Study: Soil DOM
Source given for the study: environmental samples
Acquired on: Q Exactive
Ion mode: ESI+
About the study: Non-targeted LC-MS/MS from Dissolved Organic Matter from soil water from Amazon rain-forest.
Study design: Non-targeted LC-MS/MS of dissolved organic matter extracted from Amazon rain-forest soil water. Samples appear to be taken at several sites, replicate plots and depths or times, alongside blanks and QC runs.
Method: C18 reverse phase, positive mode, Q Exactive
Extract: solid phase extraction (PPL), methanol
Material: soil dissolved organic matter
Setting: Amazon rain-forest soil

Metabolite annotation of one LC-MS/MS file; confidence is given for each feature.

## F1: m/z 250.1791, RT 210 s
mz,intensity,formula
91.0539,50,C7H7+
95.1012,1,
104.9594,1,
158.1169,26,C8H16NO2+ loss of C7H8
232.1689,4,C15H22NO+ loss of H2O
250.1791,100,C15H24NO2+ (precursor)
Ion formula C15H24NO2+; adduct and structure open.

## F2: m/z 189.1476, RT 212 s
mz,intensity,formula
79.0541,26,C6H7+
81.0697,26,C6H9+
85.0645,39,C5H9O+
93.0695,53,C7H9+ loss of C3H12O3
97.0643,17,C6H9O+ loss of C4H12O2
107.0851,43,C8H11+ loss of C2H10O3
109.1007,36,C8H13+ loss of C2H8O3
135.1161,54,C10H15+ loss of 3 H2O
153.1267,30,C10H17O+ loss of 2 H2O
171.1372,100,C10H19O2+ loss of H2O
Level 3: related to the [M+H]+ ion of gamma-Decalactone, CCCCCCC1CCC(=O)O1, with +H2O (+18.0106 Da). 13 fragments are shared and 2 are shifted. Ion formula C10H21O3+. Treat the relationship as a lead only.

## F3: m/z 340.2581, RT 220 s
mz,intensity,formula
79.0541,1,
96.0803,23,C6H10N+
113.1068,11,C6H13N2+
114.0908,23,C6H12NO+
209.1639,54,C12H21N2O+
226.1905,6,C12H24N3O+
227.1744,23,C12H23N2O2+
228.1585,2,
322.2472,100,C18H32N3O2+ loss of H2O
340.2580,91,C18H34N3O3+ (precursor)
Ion formula C18H34N3O3+; adduct and structure open. Class: Lactams.

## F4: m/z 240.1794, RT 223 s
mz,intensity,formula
89.0591,1,
103.0749,100,C5H11O2+ (*CCOCCOC)
133.0854,2,
147.1008,19,C7H15O3+ (*CCOCCOCCOC)
223.1531,14,C10H23O5+ loss of NH3
Tetraglyme, COCCOCCOCCOCCOC; C10H22O5, [M+NH4]+. No standard was run. Class: Organooxygen compounds.
Ranked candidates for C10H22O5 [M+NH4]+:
- Tetraglyme, COCCOCCOCCOCCOC (0.97)
- none of these (0.03)

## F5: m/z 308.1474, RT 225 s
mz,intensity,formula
109.0643,100,C7H9O+
154.0493,7,C7H8NO3+
171.0455,1,
180.1054,1,
182.0802,46,C9H12NO3+
217.1086,1,
248.1270,23,C14H18NO3+ loss of C2H4O2
251.0903,1,
290.1369,11,C16H20NO4+ loss of H2O
308.1481,53,C16H22NO5+ (precursor)
Ion C16H22NO5+, likely [M+H]+ of C16H21NO5; structure open.

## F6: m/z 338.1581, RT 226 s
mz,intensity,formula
154.0492,28,C7H8NO3+
226.1214,14,C15H16NO+
232.0960,11,C13H14NO3+
243.1244,9,C15H17NO2+•
248.0898,10,C13H14NO4+ loss of C4H10O2
274.1424,75,C16H20NO3+ loss of CH2O2 + H2O
292.1523,17,C16H22NO4+ loss of CH2O2
302.1368,50,C17H20NO4+ loss of 2 H2O
320.1476,65,C17H22NO5+ loss of H2O
338.1582,100,C17H24NO6+ (precursor)
Ion C17H24NO6+, likely [M+H]+ of C17H23NO6; structure open.

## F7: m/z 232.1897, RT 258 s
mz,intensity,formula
81.0696,46,C6H9+
85.0646,17,C5H9O+
95.0851,63,C7H11+
97.0643,19,C6H9O+
119.0851,28,C9H11+
133.1004,22,C10H13+ loss of C2H13NO3
161.1318,100,C12H17+ loss of H9NO3
179.1422,78,C12H19O+ loss of 2 H2O + NH3
196.1685,32,C12H22NO+ loss of 2 H2O
214.1791,72,C12H24NO2+ loss of H2O
Ion formula C12H26NO3+; adduct and structure open.

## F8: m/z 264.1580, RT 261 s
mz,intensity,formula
83.0853,4,
91.0538,5,C7H7+
100.1116,58,C6H14N+
165.0539,100,C9H9O3+ loss of C6H13N
264.1582,66,C15H22NO3+ (precursor)
Ion C15H22NO3+, likely [M+H]+ of C15H21NO3; structure open.

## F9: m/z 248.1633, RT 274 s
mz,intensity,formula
83.0852,5,C6H11+
91.0540,1,
100.1116,53,C6H14N+
121.0642,4,C8H9O+
149.0590,100,C9H9O2+ loss of C6H13N
166.0856,1,
185.1531,1,
248.1632,70,C15H22NO2+ (precursor)
Ion C15H22NO2+, likely [M+H]+ of C15H21NO2; structure open. Class: Organooxygen compounds.

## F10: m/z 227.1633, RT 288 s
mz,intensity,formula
109.1008,100,C8H13+
123.0799,26,C8H11O+
125.0956,10,C8H13O+
127.1112,38,C8H15O+
133.1006,11,C10H13+ loss of C3H10O3
149.1320,14,C11H17+ loss of C2H6O3
151.1112,25,C10H15O+ loss of C3H8O2
173.1319,10,C13H17+ loss of 3 H2O
191.1422,11,C13H19O+ loss of 2 H2O
209.1528,25,C13H21O2+ loss of H2O
Ion formula C13H23O3+; adduct and structure open.

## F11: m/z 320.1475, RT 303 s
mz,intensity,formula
154.0493,22,C7H8NO3+
217.0731,3,
248.0892,15,
250.1423,3,C14H20NO3+ loss of C3H2O2
253.1086,3,
260.1290,4,
274.1434,11,C16H20NO3+ loss of CH2O2
292.1531,16,C16H22NO4+ loss of CO
302.1369,35,C17H20NO4+ loss of H2O
320.1483,100,C17H22NO5+ (precursor)
Ion C17H22NO5+, likely [M+H]+ of C17H21NO5; structure open.

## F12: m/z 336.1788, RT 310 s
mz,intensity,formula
109.1007,9,C8H13+
137.1318,14,C10H17+
170.0439,7,C7H8NO4+
182.0440,88,C8H8NO4+
196.0588,18,C9H10NO4+
210.0753,10,C10H12NO4+
262.1062,7,C14H16NO4+ loss of C4H10O
318.1313,3,
318.1683,61,C18H24NO4+ loss of H2O
336.1790,100,C18H26NO5+ (precursor)
Ion C18H26NO5+, likely [M+H]+ of C18H25NO5; structure open.

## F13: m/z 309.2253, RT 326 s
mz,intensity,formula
99.0801,3,
101.0958,3,
115.0749,3,
117.0905,100,C6H13O2+
161.0951,2,
175.1323,20,C9H19O3+
187.1110,2,
209.0443,2,
231.1017,2,
309.2244,4,C15H33O6+ (precursor)
Ion C15H33O6+, likely [M+H]+ of C15H32O6; structure open. Class: Organooxygen compounds.
Ranked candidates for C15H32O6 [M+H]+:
- PPG (5), CC(O)COC(C)COC(C)COC(C)COC(C)CO (0.20)
- OCCCOCCCOCCCOCCCOCCCO (0.10)
- CC(O)COCC(C)OC(C)COCC(C)OC(C)CO (0.08)
- CC(O)COC(C)COCC(C)OCC(C)OCC(C)O (0.05)
- CC(O)COCC(C)OCC(C)OCC(C)OCC(C)O (in silico) (0.03)
- none of these (0.54)

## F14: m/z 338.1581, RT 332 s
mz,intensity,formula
154.0492,32,C7H8NO3+
168.0648,12,C8H10NO3+
226.1210,21,C15H16NO+
228.1020,12,C14H14NO2+
243.1244,11,C15H17NO2+•
274.1424,96,C16H20NO3+ loss of CH2O2 + H2O
292.1528,12,C16H22NO4+ loss of CH2O2
302.1371,54,C17H20NO4+ loss of 2 H2O
320.1479,75,C17H22NO5+ loss of H2O
338.1588,100,C17H24NO6+ (precursor)
Ion C17H24NO6+, likely [M+H]+ of C17H23NO6; structure open.

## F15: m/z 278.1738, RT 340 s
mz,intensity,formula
112.0388,3,C5H6NO2+
124.0388,50,C6H6NO2+
137.1319,12,C10H17+
138.0544,16,C7H8NO2+
152.0701,10,C8H10NO2+
166.0856,4,C9H12NO2+
204.1012,7,C12H14NO2+ loss of C4H10O
218.1165,4,C13H16NO2+ loss of C3H8O
260.1634,46,C16H22NO2+ loss of H2O
278.1737,100,C16H24NO3+ (precursor)
Ion C16H24NO3+, likely [M+H]+ of C16H23NO3; structure open.

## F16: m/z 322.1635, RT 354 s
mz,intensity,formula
154.0493,26,C7H8NO3+
168.0648,19,C8H10NO3+
182.0802,8,C9H12NO3+
216.1013,5,C13H14NO2+
230.1169,12,C14H16NO2+ loss of C3H8O3
244.1322,4,C15H18NO2+ loss of C2H6O3
245.1404,8,C15H19NO2+•
276.1581,80,C16H22NO3+ loss of CH2O2
304.1539,14,C17H22NO4+ loss of H2O
322.1631,100,C17H24NO5+ (precursor)
Ion C17H24NO5+, likely [M+H]+ of C17H23NO5; structure open.

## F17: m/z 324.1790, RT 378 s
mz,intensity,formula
135.1164,22,C10H15+
154.0493,81,C7H8NO3+
168.0648,10,C8H10NO3+
182.0806,13,C9H12NO3+
240.1383,8,C16H18NO+ loss of CH8O4
242.1167,7,C15H16NO2+ loss of C2H10O3
257.1404,9,
288.1578,34,C17H22NO3+ loss of 2 H2O
306.1684,100,C17H24NO4+ loss of H2O
324.1797,46,C17H26NO5+ (precursor)
Ion C17H26NO5+, likely [M+H]+ of C17H25NO5; structure open.

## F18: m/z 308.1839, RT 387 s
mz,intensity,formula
137.1319,9,C10H17+
154.0493,72,C7H8NO3+
168.0648,16,C8H10NO3+
182.0804,10,C9H12NO3+
216.1011,8,
230.1168,6,C14H16NO2+ loss of C3H10O2
244.1322,7,C15H18NO2+ loss of C2H8O2
259.1558,4,
290.1735,43,C17H24NO3+ loss of H2O
308.1839,100,C17H26NO4+ (precursor)
Ion C17H26NO4+, likely [M+H]+ of C17H25NO4; structure open.

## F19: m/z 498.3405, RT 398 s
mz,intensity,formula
95.0852,16,C7H11+
107.0853,16,C8H11+
109.0644,100,C7H9O+
109.1012,18,C8H13+
118.0857,52,C5H12NO2+
121.1007,45,C9H13+
123.1164,38,C9H15+
139.1109,19,C9H15O+
195.1369,17,C12H19O2+
286.1999,18,C15H28NO4+
Ion formula C27H48NO7+; adduct and structure open.

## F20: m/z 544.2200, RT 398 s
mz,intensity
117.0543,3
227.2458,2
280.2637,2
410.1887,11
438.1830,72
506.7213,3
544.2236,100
Unassigned.

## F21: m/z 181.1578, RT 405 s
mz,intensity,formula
81.0696,41,C6H9+
83.0853,41,C6H11+ loss of C6H10O
93.0695,33,C7H9+ loss of C5H12O
95.0853,31,C7H11+ loss of C5H10O
107.0852,44,C8H11+ loss of C4H10O
111.9679,32,
116.9715,35,
121.1004,41,C9H13+ loss of C3H8O
163.1475,100,C12H19+ loss of H2O
181.1578,74,C12H21O+ (precursor)
Ion formula C12H21O+; adduct and structure open.

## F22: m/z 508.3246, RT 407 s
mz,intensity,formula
86.0961,100,C5H12N+
109.0643,18,C7H9O+
109.1007,7,C8H13+
121.1007,21,C9H13+
123.0796,7,C8H11O+
137.0956,11,C9H13O+
165.0902,8,C10H13O2+
296.1842,16,C16H26NO4+
406.2939,5,C24H40NO4+
508.3249,16,C28H46NO7+ (precursor)
Ion formula C28H46NO7+; adduct and structure open.

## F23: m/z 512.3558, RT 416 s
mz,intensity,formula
86.0962,49,C5H12N+
95.0852,18,C7H11+
107.0852,18,C8H11+
109.0644,100,C7H9O+
109.1007,20,C8H13+
121.1006,49,C9H13+
123.1162,44,C9H15+
132.1013,53,C6H14NO2+
139.1111,23,C9H15O+
195.1370,23,C12H19O2+
Ion formula C28H50NO7+; adduct and structure open.

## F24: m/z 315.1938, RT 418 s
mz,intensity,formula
95.0487,59,C6H7O+
107.0853,38,C8H11+
119.0850,55,C9H11+
121.1003,33,C9H13+
145.1006,40,C11H13+
205.1220,34,C13H17O2+
255.1732,67,C18H23O+ loss of C2H4O2
269.1882,63,C19H25O+ loss of CH2O2
297.1830,100,C20H25O2+ loss of H2O
315.1945,95,C20H27O3+ (precursor)
Ion formula C20H27O3+; adduct and structure open.

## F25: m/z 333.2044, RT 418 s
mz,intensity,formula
135.0795,50,C9H11O+
159.0797,33,C11H11O+
173.0951,37,C12H13O+
199.1108,37,C14H15O+
201.1266,58,C14H17O+
255.1734,51,C18H23O+ loss of C2H6O3
269.1876,36,
297.1830,100,C20H25O2+ loss of 2 H2O
315.1943,58,C20H27O3+ loss of H2O
333.2084,41,C20H29O4+ (precursor)
Ion formula C20H29O4+; adduct and structure open.
Ranked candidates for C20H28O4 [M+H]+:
- C=C1C2CC(=O)C3(CCC4C(C)(C)C(O)C(=O)CC4(C)C3C2)C1O (0.06)
- C=CC1=C(C)C(=O)C=C2C1(O)CCC1C2(C)CC(O)C(O)C1(C)C (0.05)
- CC(C)(O)c1ccc2c(c1)C(O)CC1C(C)(C(=O)O)CCCC21C (0.05)
- none of these (0.84)

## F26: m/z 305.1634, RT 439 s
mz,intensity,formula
148.0704,1,
161.9760,1,
275.1161,12,C18H15N2O+ loss of C2H6
290.1398,11,C19H18N2O+•
305.1633,100,C20H21N2O+ (precursor)
Ion C20H21N2O+, likely [M+H]+ of C20H20N2O; structure open.
Ranked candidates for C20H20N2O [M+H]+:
- Cc1coc2c3ccc4c(c3c3[nH]cnc3c12)CCCC4(C)C (0.15)
- CCC1C=C2c3nc4ccc(OC)cc4c4ccn(c34)CC2C1 (0.03)
- none of these (0.82)

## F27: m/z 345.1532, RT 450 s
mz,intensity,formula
83.0490,5,C5H7O+
89.0230,3,
101.0593,4,
111.0435,19,C6H7O2+
127.0746,4,C7H11O2+
129.0540,5,C6H9O3+
155.0698,100,C8H11O3+
173.0801,65,C8H13O4+
217.1062,34,C10H17O5+
345.1547,60,C16H25O8+ (precursor)
Ion formula C16H25O8+; adduct and structure open.

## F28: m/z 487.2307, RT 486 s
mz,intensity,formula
147.0797,13,C10H11O+
173.0953,14,C12H13O+
189.0904,12,C12H13O2+
197.1318,11,C15H17+
201.1261,14,C14H17O+
225.1275,41,
363.1943,24,C24H27O3+
399.2159,11,C24H31O5+ loss of C3H4O3
409.1975,49,
427.2097,100,C25H31O6+ loss of C2H4O2
Ion formula C27H35O8+; adduct and structure open.

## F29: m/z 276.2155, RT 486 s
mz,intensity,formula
81.0698,3,
89.0594,86,
107.0699,5,C4H11O3+
109.1008,5,C8H13+
133.0854,27,
151.0960,100,C6H15O4+
Best ion formula, uncertain: C14H30NO4+.

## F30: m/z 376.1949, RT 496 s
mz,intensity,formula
83.0488,4,C5H7O+
111.0436,23,C6H7O2+
129.0540,7,C6H9O3+
155.0695,19,C8H11O3+
169.0854,9,C9H13O3+
173.0801,91,C8H13O4+
187.0957,6,C9H15O4+
213.1114,9,C11H17O4+
231.1219,7,C11H19O5+
359.1685,100,C17H27O8+ loss of NH3
Ion C17H30NO8+, likely [M+NH4]+ of C17H26O8; structure open.

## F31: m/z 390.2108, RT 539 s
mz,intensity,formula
83.0491,7,C5H7O+
101.0594,18,C5H9O2+
111.0437,36,C6H7O2+
129.0542,19,C6H9O3+
147.0644,5,C6H11O4+
169.0853,14,C9H13O3+
187.0957,84,C9H15O4+
227.1268,12,C12H19O4+
245.1379,7,C12H21O5+
373.1844,100,C18H29O8+ loss of NH3
Ion formula C18H32NO8+; adduct and structure open. Class: Carboxylic acids and derivatives.

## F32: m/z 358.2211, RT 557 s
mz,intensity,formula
165.0905,39,C10H13O2+
179.1060,25,C11H15O2+
183.0646,15,C9H11O4+
207.1008,68,
225.1114,100,C12H17O4+
239.1270,10,C13H19O4+
291.1580,10,C17H23O4+ loss of CH9NO2
309.1680,49,C17H25O5+ loss of CH7NO
323.1839,13,C18H27O5+ loss of H2O + NH3
341.1947,9,C18H29O6+ loss of NH3
Ion C18H32NO6+, likely [M+NH4]+ of C18H28O6; structure open.

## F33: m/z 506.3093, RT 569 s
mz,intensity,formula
86.0962,100,C5H12N+
123.0798,33,C8H11O+
125.0591,44,C7H9O2+
125.0955,24,C8H13O+
127.0746,55,C7H11O2+
137.0956,44,C9H13O+
165.0906,37,C10H13O2+
170.1168,50,C9H16NO2+
193.1206,41,C12H17O2+
317.1731,28,C19H25O4+
Ion formula C28H44NO7+; adduct and structure open.

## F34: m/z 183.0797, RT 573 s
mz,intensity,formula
90.9474,3,
95.0489,2,
105.0331,100,C7H5O+ benzoyl
113.9632,10,
131.9737,5,
141.9579,2,
159.9685,4,
183.0797,23,C13H11O+ (precursor)
Benzophenone, O=C(c1ccccc1)c1ccccc1; C13H10O, [M+H]+. No standard was run. Class: Benzene and substituted derivatives.
Ranked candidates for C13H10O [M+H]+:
- Benzophenone, O=C(c1ccccc1)c1ccccc1 (0.93)
- none of these (0.07)

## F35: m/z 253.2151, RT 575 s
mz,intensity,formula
95.0851,26,C7H11+
107.0851,29,C8H11+
125.0955,34,C8H13O+
135.1163,85,C10H15+
141.0903,63,C8H13O2+
153.1268,34,C10H17O+
191.1786,34,C14H23+ loss of C2H6O2
197.1527,31,C12H21O2+ loss of C4H8
209.1892,64,C14H25O+ loss of C2H4O
253.2151,100,C16H29O2+ (precursor)
Ion formula C16H29O2+; adduct and structure open.

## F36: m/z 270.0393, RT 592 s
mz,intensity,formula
121.0101,3,C7H5S+
135.0259,1,C8H7S+
136.0212,2,C7H6NS+
165.9772,5,C7H4NS2+
167.9929,2,C7H6NS2+
223.0446,3,C14H9NS+•
229.1210,1,
236.0519,18,C15H10NS+ loss of H2S
237.0596,3,C15H11NS+•
270.0393,100,C15H12NS2+ (precursor)
Ion C15H12NS2+, likely [M+H]+ of C15H11NS2; structure open. Class: Benzothiazoles.

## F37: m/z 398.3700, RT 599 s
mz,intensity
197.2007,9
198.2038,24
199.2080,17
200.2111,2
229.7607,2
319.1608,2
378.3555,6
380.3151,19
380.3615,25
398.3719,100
No annotation.

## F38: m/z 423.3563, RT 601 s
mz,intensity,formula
81.0696,5,C6H9+
95.0853,7,C7H11+
109.1006,2,
161.1318,3,
196.1687,58,C12H22NO+
210.1844,100,C13H24NO+
213.1953,18,C12H25N2O+
227.2113,19,C13H27N2O+
406.3318,6,
423.3546,10,C25H47N2O3+ (precursor)
Ion formula C25H47N2O3+; adduct and structure open.
